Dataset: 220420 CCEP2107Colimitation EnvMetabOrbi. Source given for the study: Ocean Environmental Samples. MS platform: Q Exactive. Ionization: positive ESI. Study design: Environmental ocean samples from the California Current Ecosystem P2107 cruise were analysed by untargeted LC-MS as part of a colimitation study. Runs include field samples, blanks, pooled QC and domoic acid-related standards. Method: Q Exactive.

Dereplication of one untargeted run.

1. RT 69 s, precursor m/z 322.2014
322.201 999 C18H28NO4+ precursor
135.044 33 C8H7O2+
195.065 32 C10H11O4+
278.060 30
100.112 27 C6H14N+
175.119 26
305.111 24
192.174 24 C13H22N+
123.104 23
304.127 22
304.156 15
95.060 15
196.006 14
149.060 13 C9H9O2+
168.065 13 C8H10NO3+
277.119 13
96.068 12
138.055 12 C7H8NO2+
Identity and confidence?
The ion is C18H28NO4+.

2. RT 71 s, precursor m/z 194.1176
194.118 999 C11H16NO2+ precursor
151.076 150 C9H11O2+ loss of C2H5N
165.091 87 C10H13O2+ loss of CH3N
150.092 43 C9H12NO+ loss of C2H4O
176.107 42 C11H14NO+ loss of H2O
176.070 35
179.094 29 C10H13NO2+•
148.076 26 C9H10NO+ loss of C2H6O
166.086 24 C9H12NO2+ loss of C2H4
134.096 19 C9H12N+ loss of C2H4O2
162.091 16 C10H12NO+ loss of CH4O
148.112 15 C10H14N+ loss of CH2O2
149.060 14 C9H9O2+ loss of C2H7N
135.044 14 C8H7O2+ loss of C3H9N
137.060 14 C8H9O2+ loss of C3H7N
108.081 13 C7H10N+ loss of C4H6O2
163.075 13 C10H11O2+ loss of CH5N
122.096 13 C8H12N+ loss of C3H4O2
Which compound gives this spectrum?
The ion is C11H16NO2+.

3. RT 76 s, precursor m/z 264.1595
264.160 999 C15H22NO3+ precursor
144.066 137 C6H10NO3+
232.118 25
246.113 23
111.044 22 C6H7O2+
128.071 19 C6H10NO2+
190.071 18
214.107 18
196.097 18 C10H14NO3+ loss of C5H8
104.071 14 C4H10NO2+
83.049 14 C5H7O+
84.045 12 C4H6NO+
85.029 11 C4H5O2+
110.060 10 C6H8NO+
170.081 10 C8H12NO3+ loss of C7H10
218.117 10 C13H16NO2+ loss of C2H6O
129.055 9 C6H9O3+
126.055 9 C6H8NO2+
What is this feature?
The ion is C15H22NO3+.

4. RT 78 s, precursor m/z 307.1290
307.130 999 C15H19N2O5+ precursor
289.118 210 C15H17N2O4+ loss of H2O
87.044 40 C4H7O2+
261.126 34
245.128 34 C14H17N2O2+ loss of CH2O3
263.139 32 C14H19N2O3+ loss of CO2
271.108 32 C15H15N2O3+ loss of 2 H2O
226.108 30 C11H16NO4+ loss of C4H3NO
289.153 25
289.083 24
99.044 23 C5H7O2+
127.039 21 C6H7O3+
275.138 21
169.049 21 C8H9O4+
85.028 20 C4H5O2+
111.044 19 C6H7O2+
125.059 19 C7H9O2+
247.109 19 C13H15N2O3+ loss of C2H4O2
Which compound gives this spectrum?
Ion C15H19N2O5+, likely [M+H]+ of C15H18N2O5; structure open.

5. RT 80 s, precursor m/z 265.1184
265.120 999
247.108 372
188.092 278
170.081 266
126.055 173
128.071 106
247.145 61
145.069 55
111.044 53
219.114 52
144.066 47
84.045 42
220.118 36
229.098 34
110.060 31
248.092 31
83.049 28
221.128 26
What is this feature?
Not annotated.
